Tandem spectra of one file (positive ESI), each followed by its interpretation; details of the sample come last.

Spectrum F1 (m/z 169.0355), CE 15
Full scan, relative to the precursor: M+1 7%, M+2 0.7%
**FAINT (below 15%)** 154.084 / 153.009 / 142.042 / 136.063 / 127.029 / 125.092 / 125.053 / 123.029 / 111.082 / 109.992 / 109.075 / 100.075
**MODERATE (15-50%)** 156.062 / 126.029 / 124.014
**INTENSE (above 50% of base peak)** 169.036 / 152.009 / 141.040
Likely formula C5H4N4O3 ([M+H]+, ion C5H5N4O3+). Confidence 0.96. Observed at 52 s.
Annotated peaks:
- 123.029 C4H3N4O+ loss of CH2O2
- 124.014 C4H2N3O2+ loss of CH3NO
- 126.029 C4H4N3O2+ loss of HNCO
- 141.040 C4H5N4O2+ loss of CO
- 169.036 precursor
Chance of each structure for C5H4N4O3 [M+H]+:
- 41% Uric acid, O=c1[nH]c(=O)c2[nH]c(O)nc2[nH]1
- 9% 2,4-dihydro-1H-pyrazolo[4,3-d]pyrimidine-3,5,7-trione, O=c1[nH]c(=O)c2[nH][nH]c(=O)c2[nH]1
- 50% other

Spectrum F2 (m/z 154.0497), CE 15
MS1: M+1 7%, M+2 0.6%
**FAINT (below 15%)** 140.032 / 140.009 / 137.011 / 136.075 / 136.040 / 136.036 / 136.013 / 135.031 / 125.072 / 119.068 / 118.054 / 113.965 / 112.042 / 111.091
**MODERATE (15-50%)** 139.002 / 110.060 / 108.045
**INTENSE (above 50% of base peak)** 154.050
Ion formula C7H8NO3+; adduct and structure open. Confidence 0.95. Observed at 108 s.
Annotated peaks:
- 108.045 C6H6NO+ loss of CH2O2
- 110.060 C6H8NO+ loss of CO2
- 136.040 C7H6NO2+ loss of H2O
- 154.050 precursor

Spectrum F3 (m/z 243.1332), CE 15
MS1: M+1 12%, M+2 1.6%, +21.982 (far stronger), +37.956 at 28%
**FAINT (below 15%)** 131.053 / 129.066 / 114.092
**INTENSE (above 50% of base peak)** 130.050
Likely formula C11H18N2O4 ([M+H]+, ion C11H19N2O4+). Class: Carboxylic acids and derivatives. Confidence 0.90. Observed at 148 s.
Annotated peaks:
- 114.092 C6H12NO+ loss of C5H7NO3
- 129.066 C5H9N2O2+ loss of C6H10O2
- 130.050 C5H8NO3+ loss of C6H11NO
Chance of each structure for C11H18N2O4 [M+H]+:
- 12% C=CCCCC(=O)NC(CCC(N)=O)C(=O)O (in silico)
- 88% other

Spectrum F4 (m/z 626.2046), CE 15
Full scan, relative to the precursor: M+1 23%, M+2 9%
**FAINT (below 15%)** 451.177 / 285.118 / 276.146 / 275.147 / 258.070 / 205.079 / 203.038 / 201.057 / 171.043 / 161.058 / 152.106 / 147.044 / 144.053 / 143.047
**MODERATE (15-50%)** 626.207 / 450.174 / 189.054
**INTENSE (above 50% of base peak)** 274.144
Likely formula C28H35NO15 ([M+H]+, ion C28H36NO15+). Confidence 0.93. Observed at 198 s.
Annotated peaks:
- 152.106 C9H14NO+
- 171.043 C11H7O2+
- 189.054 C11H9O3+
- 274.144 C16H20NO3+
- 450.174 C22H28NO9+ loss of C6H8O6
- 626.207 precursor

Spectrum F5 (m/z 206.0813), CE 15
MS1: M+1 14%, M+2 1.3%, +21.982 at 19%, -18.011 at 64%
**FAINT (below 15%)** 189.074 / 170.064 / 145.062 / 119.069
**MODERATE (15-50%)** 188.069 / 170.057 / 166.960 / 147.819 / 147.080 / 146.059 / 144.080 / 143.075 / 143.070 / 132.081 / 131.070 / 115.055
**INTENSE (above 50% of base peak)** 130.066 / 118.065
Ion formula C11H12NO3+; adduct and structure open. Confidence 0.99. Observed at 205 s.
Annotated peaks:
- 115.055 C9H7+ loss of C2H5NO3
- 118.065 C8H8N+ loss of C3H4O3
- 130.066 C9H8N+ loss of C2H4O3
- 132.081 C9H10N+ loss of C2H2O3
- 144.080 C10H10N+ loss of CH2O3
- 146.059 C9H8NO+ loss of C2H4O2
- 147.080 C10H11O+ loss of CHNO2
Chance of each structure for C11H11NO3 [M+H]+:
- 34% Indolelactic acid, O=C(O)C(O)Cc1c[nH]c2ccccc12
- 66% other

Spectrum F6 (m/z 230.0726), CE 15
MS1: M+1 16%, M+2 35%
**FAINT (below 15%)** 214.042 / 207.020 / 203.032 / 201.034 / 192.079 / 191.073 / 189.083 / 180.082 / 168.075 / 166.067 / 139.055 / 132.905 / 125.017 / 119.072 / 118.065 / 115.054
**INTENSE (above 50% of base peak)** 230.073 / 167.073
Ion formula C14H13ClN+; adduct and structure open. Confidence 1.00. Observed at 222 s.
Annotated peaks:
- 115.054 C9H7+ loss of C5H6ClN
- 118.065 C8H8N+ loss of C6H5Cl
- 139.055 C11H7+ loss of C3H6ClN
- 180.082 C13H10N+ loss of CH3Cl
- 214.042 C13H9ClN+ loss of CH4
- 230.073 precursor
Chance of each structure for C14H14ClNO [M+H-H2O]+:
- 19% 3-(4-chlorophenyl)-3-pyridin-2-ylpropan-1-ol, OCCC(c1ccc(Cl)cc1)c1ccccn1
- 81% other

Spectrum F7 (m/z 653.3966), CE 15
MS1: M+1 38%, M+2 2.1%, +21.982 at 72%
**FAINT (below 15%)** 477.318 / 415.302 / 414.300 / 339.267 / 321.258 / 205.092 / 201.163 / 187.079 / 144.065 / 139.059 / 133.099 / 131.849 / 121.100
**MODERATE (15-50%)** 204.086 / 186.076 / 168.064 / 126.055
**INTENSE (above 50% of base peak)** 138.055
Likely formula C34H56N2O10 ([M+H]+, ion C34H57N2O10+). Class: Steroids and steroid derivatives. Confidence 0.95. Observed at 390 s.
Annotated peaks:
- 126.055 C6H8NO2+
- 138.055 C7H8NO2+
- 144.065 C6H10NO3+
- 186.076 C8H12NO4+
- 204.086 C8H14NO5+
- 414.300 C26H40NO3+
Chance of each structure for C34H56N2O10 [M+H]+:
- 30% CC(=O)NC1C(OC2CC3CC(O)CCC3(C)C3CCC4(C)C(C(C)CCC(=O)NCC(=O)O)CCC4C23)OC(CO)C(O)C1O
- 20% CC(=O)NC1C(OC2CCC3(C)C(C2)CC(O)C2C3CCC3(C)C(C(C)CCC(=O)NCC(=O)O)CCC23)OC(CO)C(O)C1O
- 50% other

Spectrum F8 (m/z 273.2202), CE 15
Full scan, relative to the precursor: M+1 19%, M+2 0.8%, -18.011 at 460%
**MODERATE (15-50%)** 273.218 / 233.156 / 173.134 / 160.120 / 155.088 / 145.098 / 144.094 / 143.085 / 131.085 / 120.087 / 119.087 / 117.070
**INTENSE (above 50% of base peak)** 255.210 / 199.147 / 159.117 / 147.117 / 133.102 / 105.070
Ion formula C19H29O+; adduct and structure open. Confidence 1.00. Observed at 429 s.
Annotated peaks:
- 105.070 C8H9+ loss of C11H20O
- 117.070 C9H9+ loss of C10H20O
- 119.087 C9H11+ loss of C10H18O
- 131.085 C10H11+ loss of C9H18O
- 133.102 C10H13+ loss of C9H16O
- 143.085 C11H11+ loss of C8H18O
- 147.117 C11H15+ loss of C8H14O
- 159.117 C12H15+ loss of C7H14O
- 173.134 C13H17+ loss of C6H12O
- 199.147 C15H19+ loss of C4H10O
- 255.210 C19H27+ loss of H2O
- 273.218 precursor

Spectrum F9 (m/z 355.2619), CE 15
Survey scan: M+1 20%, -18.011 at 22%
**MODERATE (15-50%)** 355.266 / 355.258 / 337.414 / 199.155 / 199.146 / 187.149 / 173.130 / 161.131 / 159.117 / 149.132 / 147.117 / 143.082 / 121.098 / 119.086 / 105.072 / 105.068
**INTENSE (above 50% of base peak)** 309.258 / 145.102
Ion formula C24H35O2+; adduct and structure open. Confidence 0.93. Observed at 439 s.
Annotated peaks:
- 119.086 C9H11+
- 145.102 C11H13+
- 147.117 C11H15+
- 149.132 C11H17+
- 159.117 C12H15+ loss of C12H20O2
- 187.149 C14H19+ loss of C10H16O2
- 309.258 C23H33+ loss of CH2O2
- 355.266 precursor
Chance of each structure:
- 9% 12-Ketolithocholic acid, CC(CCC(=O)O)C1CCC2C3CCC4CC(O)CCC4(C)C3CC(=O)C12C as [M+H-2H2O]+
- 4% C=CC=C1CCC2C3CC=C4CC(OC(C)=O)CCC4(C)C3CCC12C as [M+H]+
- 87% other

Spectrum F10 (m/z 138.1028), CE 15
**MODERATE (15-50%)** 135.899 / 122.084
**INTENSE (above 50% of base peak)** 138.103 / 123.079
Likely formula C7H11N3 ([M+H]+, ion C7H12N3+). Confidence 0.91. Observed at 786 s.
Chance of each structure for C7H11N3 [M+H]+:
- 40% 2,4,6-triaminotoluene, Cc1c(N)cc(N)cc1N
- 4% 4,4-dimethyl-1,3-diazacyclohepta-2,5,6-trien-1-amine, CC1(C)C=C=CN(N)C=N1
- 56% other

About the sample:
MS platform: Waters SYNAPT G2-S
